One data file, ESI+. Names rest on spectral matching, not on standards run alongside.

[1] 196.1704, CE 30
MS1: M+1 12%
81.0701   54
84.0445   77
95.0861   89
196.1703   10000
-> Composition C12H22NO+; not identified further. Retention 2.8 min.
Peaks: 81.0701: C6H9+ loss of C6H13NO; 84.0445: C4H6NO+ loss of C8H16; 95.0861: C7H11+ loss of C5H11NO; 196.1703: precursor

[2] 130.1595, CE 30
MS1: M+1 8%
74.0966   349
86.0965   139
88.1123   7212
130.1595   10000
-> Composition C8H20N+; not identified further. Retention 2.8 min.
Peaks: 74.0966: C4H12N+ loss of C4H8; 88.1123: C5H14N+ loss of C3H6; 130.1595: precursor

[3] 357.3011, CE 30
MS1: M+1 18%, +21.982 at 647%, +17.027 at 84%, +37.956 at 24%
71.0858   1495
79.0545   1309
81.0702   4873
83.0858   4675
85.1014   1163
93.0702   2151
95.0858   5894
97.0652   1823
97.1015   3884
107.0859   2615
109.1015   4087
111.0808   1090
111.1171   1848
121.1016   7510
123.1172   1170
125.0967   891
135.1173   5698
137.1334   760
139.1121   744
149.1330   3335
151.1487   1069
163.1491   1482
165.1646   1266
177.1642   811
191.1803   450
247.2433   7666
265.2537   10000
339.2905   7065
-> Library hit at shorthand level: MG 18:1 | C21H40O4 | [M+H]+. Retention 2.8 min.
Peaks: 81.0702: C6H9+; 83.0858: C6H11+; 85.1014: C6H13+; 93.0702: C7H9+; 95.0858: C7H11+; 97.0652: C6H9O+; 97.1015: C7H13+; 107.0859: C8H11+; 109.1015: C8H13+; 111.0808: C7H11O+; 111.1171: C8H15+; 121.1016: C9H13+; 123.1172: C9H15+; 125.0967: C8H13O+; 135.1173: C10H15+; 137.1334: C10H17+; 139.1121: C9H15O+; 149.1330: C11H17+; 151.1487: C11H19+; 163.1491: C12H19+ loss of C9H22O4; 165.1646: C12H21+ loss of C9H20O4; 177.1642: C13H21+ loss of C8H20O4; 191.1803: C14H23+ loss of C7H18O4; 247.2433: C18H31+ loss of C3H10O4; 265.2537: C18H33O+ loss of C3H8O3; 339.2905: C21H39O3+ loss of H2O

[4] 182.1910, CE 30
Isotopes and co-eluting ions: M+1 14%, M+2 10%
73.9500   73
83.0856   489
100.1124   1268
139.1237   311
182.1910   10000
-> Composition C12H24N+; not identified further. Retention 2.8 min.
Peaks: 83.0856: C6H11+ loss of C6H13N; 100.1124: C6H14N+ loss of C6H10; 182.1910: precursor

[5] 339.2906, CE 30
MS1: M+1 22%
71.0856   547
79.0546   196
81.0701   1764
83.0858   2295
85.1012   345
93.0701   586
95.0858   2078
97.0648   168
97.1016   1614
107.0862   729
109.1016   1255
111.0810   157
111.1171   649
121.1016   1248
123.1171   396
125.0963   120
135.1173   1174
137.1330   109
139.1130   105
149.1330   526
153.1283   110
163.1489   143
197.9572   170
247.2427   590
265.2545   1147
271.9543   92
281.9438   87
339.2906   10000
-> Composition C21H39O3+; not identified further. Retention 2.7 min.
Peaks: 71.0856: C5H11+; 79.0546: C6H7+; 81.0701: C6H9+; 83.0858: C6H11+; 85.1012: C6H13+; 93.0701: C7H9+; 95.0858: C7H11+; 97.0648: C6H9O+; 97.1016: C7H13+; 107.0862: C8H11+; 109.1016: C8H13+; 111.0810: C7H11O+; 111.1171: C8H15+; 121.1016: C9H13+; 123.1171: C9H15+; 125.0963: C8H13O+; 135.1173: C10H15+; 137.1330: C10H17+; 139.1130: C9H15O+; 149.1330: C11H17+ loss of C10H22O3; 153.1283: C10H17O+ loss of C11H22O2; 163.1489: C12H19+ loss of C9H20O3; 247.2427: C18H31+ loss of C3H8O3; 265.2545: C18H33O+ loss of C3H6O2; 339.2906: precursor

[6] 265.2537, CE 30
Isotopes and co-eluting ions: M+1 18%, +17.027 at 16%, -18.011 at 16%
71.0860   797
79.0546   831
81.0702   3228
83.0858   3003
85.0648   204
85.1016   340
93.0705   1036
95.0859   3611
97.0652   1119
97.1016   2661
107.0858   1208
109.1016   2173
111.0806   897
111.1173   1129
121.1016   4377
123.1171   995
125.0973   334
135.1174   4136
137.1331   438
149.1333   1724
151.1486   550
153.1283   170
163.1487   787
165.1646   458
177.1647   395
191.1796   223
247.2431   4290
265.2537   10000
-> Composition C18H33O+; not identified further. Retention 2.7 min.
Peaks: 71.0860: C5H11+ loss of C13H22O; 79.0546: C6H7+ loss of C12H26O; 81.0702: C6H9+ loss of C12H24O; 83.0858: C6H11+ loss of C12H22O; 85.0648: C5H9O+ loss of C13H24; 85.1016: C6H13+ loss of C12H20O; 93.0705: C7H9+ loss of C11H24O; 95.0859: C7H11+ loss of C11H22O; 97.0652: C6H9O+ loss of C12H24; 97.1016: C7H13+ loss of C11H20O; 107.0858: C8H11+ loss of C10H22O; 109.1016: C8H13+ loss of C10H20O; 111.0806: C7H11O+ loss of C11H22; 111.1173: C8H15+ loss of C10H18O; 121.1016: C9H13+ loss of C9H20O; 123.1171: C9H15+ loss of C9H18O; 125.0973: C8H13O+ loss of C10H20; 135.1174: C10H15+ loss of C8H18O; 137.1331: C10H17+ loss of C8H16O; 149.1333: C11H17+ loss of C7H16O; 151.1486: C11H19+ loss of C7H14O; 163.1487: C12H19+ loss of C6H14O; 165.1646: C12H21+ loss of C6H12O; 177.1647: C13H21+ loss of C5H12O; 191.1796: C14H23+ loss of C4H10O; 247.2431: C18H31+ loss of H2O; 265.2537: precursor

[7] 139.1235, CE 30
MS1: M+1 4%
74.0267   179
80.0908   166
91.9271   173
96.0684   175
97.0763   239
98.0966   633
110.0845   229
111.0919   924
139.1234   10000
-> Composition C8H15N2+; not identified further. Retention 2.8 min.
Peaks: 97.0763: C5H9N2+ loss of C3H6; 98.0966: C6H12N+ loss of C2H3N; 111.0919: C6H11N2+ loss of C2H4; 139.1234: precursor

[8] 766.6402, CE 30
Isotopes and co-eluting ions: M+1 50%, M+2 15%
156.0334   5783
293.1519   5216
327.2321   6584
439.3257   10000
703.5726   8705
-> Not annotated. Retention 2.7 min.

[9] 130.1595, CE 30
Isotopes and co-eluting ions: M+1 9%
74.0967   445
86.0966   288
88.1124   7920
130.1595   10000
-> Composition C8H20N+; not identified further. Retention 2.8 min.
Peaks: 74.0967: C4H12N+ loss of C4H8; 88.1124: C5H14N+ loss of C3H6; 130.1595: precursor

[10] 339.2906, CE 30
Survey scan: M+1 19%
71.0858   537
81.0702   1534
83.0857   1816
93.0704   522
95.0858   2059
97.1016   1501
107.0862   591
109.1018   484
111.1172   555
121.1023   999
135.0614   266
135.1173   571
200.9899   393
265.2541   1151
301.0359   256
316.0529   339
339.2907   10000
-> Composition C21H39O3+; not identified further. Retention 2.8 min.
Peaks: 71.0858: C5H11+; 81.0702: C6H9+; 83.0857: C6H11+; 93.0704: C7H9+; 95.0858: C7H11+; 97.1016: C7H13+; 107.0862: C8H11+; 109.1018: C8H13+; 111.1172: C8H15+; 121.1023: C9H13+; 135.1173: C10H15+; 265.2541: C18H33O+ loss of C3H6O2; 339.2907: precursor

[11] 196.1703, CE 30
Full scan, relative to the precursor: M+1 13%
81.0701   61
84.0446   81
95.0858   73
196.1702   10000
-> Composition C12H22NO+; not identified further. Retention 2.8 min.
Peaks: 81.0701: C6H9+ loss of C6H13NO; 84.0446: C4H6NO+ loss of C8H16; 95.0858: C7H11+ loss of C5H11NO; 196.1702: precursor

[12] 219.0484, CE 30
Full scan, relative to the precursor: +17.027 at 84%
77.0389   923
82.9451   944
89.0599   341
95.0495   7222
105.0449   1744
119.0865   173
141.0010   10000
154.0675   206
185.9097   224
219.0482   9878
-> Composition C12H11O2S+; not identified further. Retention 2.8 min.
Peaks: 77.0389: C6H5+ loss of C6H6O2S; 95.0495: C6H7O+ loss of C6H4OS; 141.0010: C6H5O2S+ loss of C6H6; 219.0482: precursor

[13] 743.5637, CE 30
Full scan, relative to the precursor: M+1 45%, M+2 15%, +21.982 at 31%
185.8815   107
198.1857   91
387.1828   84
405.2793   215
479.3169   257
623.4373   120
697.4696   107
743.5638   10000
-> Unassigned. Retention 2.8 min.

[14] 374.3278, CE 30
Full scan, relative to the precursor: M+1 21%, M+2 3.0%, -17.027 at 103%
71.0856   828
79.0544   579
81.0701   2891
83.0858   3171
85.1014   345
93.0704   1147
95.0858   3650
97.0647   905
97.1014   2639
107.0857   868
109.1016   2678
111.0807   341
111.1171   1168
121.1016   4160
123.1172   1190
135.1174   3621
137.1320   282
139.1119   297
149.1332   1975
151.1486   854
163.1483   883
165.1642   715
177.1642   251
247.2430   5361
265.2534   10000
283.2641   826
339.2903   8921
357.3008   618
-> Lipid MG 18:1 (C21H40O4, [M+NH4]+), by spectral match. Retention 2.8 min.
Peaks: 71.0856: C5H11+; 79.0544: C6H7+; 81.0701: C6H9+; 83.0858: C6H11+; 85.1014: C6H13+; 93.0704: C7H9+; 95.0858: C7H11+; 97.0647: C6H9O+; 97.1014: C7H13+; 107.0857: C8H11+; 109.1016: C8H13+; 111.0807: C7H11O+; 111.1171: C8H15+; 121.1016: C9H13+; 123.1172: C9H15+; 135.1174: C10H15+; 137.1320: C10H17+; 139.1119: C9H15O+; 149.1332: C11H17+; 151.1486: C11H19+; 163.1483: C12H19+; 165.1642: C12H21+; 177.1642: C13H21+ loss of C8H23NO4; 247.2430: C18H31+ loss of C3H13NO4; 265.2534: C18H33O+ loss of C3H11NO3; 339.2903: C21H39O3+ loss of H2O + NH3

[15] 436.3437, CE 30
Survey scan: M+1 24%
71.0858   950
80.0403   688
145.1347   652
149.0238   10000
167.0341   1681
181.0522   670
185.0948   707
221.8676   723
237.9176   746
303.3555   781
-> Ion C26H46NO4+, likely [M+NH4]+ of C26H42O4; structure open. Retention 2.8 min.
Peaks: 71.0858: C5H11+; 149.0238: C8H5O3+; 167.0341: C8H7O4+
Chance of each structure for C26H42O4 [M+NH4]+: Dinonyl phthalate, CCCCCCCCCOC(=O)c1ccccc1C(=O)OCCCCCCCCC (11%); Octyl decyl phthalate, CCCCCCCCCCOC(=O)c1ccccc1C(=O)OCCCCCCCC (5%); 1-O-heptyl 2-O-undecyl benzene-1,2-dicarboxylate, CCCCCCCCCCCOC(=O)c1ccccc1C(=O)OCCCCCCC (4%); bis(2-ethylheptyl) benzene-1,2-dicarboxylate, CCCCCC(CC)COC(=O)c1ccccc1C(=O)OCC(CC)CCCCC (3%); other (77%)

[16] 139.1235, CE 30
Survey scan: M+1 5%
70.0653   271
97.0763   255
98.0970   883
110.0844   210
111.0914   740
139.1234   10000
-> Composition C8H15N2+; not identified further. Retention 2.8 min.
Peaks: 70.0653: C4H8N+ loss of C4H7N; 97.0763: C5H9N2+ loss of C3H6; 98.0970: C6H12N+ loss of C2H3N; 111.0914: C6H11N2+ loss of C2H4; 139.1234: precursor

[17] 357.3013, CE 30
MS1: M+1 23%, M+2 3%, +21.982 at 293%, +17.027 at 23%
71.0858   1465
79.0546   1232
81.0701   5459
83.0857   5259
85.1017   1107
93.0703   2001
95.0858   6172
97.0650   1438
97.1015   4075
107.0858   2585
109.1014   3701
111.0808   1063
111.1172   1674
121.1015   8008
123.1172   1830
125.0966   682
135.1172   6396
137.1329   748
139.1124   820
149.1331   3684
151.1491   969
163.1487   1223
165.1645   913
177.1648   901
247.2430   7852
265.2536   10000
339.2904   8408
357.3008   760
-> MG 18:1, C21H40O4, [M+H]+ (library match). Retention 2.8 min.
Peaks: 81.0701: C6H9+; 83.0857: C6H11+; 85.1017: C6H13+; 93.0703: C7H9+; 95.0858: C7H11+; 97.0650: C6H9O+; 97.1015: C7H13+; 107.0858: C8H11+; 109.1014: C8H13+; 111.0808: C7H11O+; 111.1172: C8H15+; 121.1015: C9H13+; 123.1172: C9H15+; 125.0966: C8H13O+; 135.1172: C10H15+; 137.1329: C10H17+; 139.1124: C9H15O+; 149.1331: C11H17+; 151.1491: C11H19+; 163.1487: C12H19+ loss of C9H22O4; 165.1645: C12H21+ loss of C9H20O4; 177.1648: C13H21+ loss of C8H20O4; 247.2430: C18H31+ loss of C3H10O4; 265.2536: C18H33O+ loss of C3H8O3; 339.2904: C21H39O3+ loss of H2O; 357.3008: precursor

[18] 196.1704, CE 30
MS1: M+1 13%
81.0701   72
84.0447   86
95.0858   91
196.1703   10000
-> Composition C12H22NO+; not identified further. Retention 2.8 min.
Peaks: 81.0701: C6H9+ loss of C6H13NO; 84.0447: C4H6NO+ loss of C8H16; 95.0858: C7H11+ loss of C5H11NO; 196.1703: precursor

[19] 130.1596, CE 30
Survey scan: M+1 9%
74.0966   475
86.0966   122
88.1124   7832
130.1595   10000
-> Composition C8H20N+; not identified further. Retention 2.8 min.
Peaks: 74.0966: C4H12N+ loss of C4H8; 88.1124: C5H14N+ loss of C3H6; 130.1595: precursor

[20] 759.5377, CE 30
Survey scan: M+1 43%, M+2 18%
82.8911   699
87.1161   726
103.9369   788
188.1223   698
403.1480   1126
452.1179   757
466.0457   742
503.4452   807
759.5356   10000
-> Not annotated. Retention 2.7 min.

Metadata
Mass spectrometer: Thermo Q Exactive Plus Orbitrap
Method: CSH, positive mode
Run type: pooled QC
Sample metadata: material: Jejunum
Project: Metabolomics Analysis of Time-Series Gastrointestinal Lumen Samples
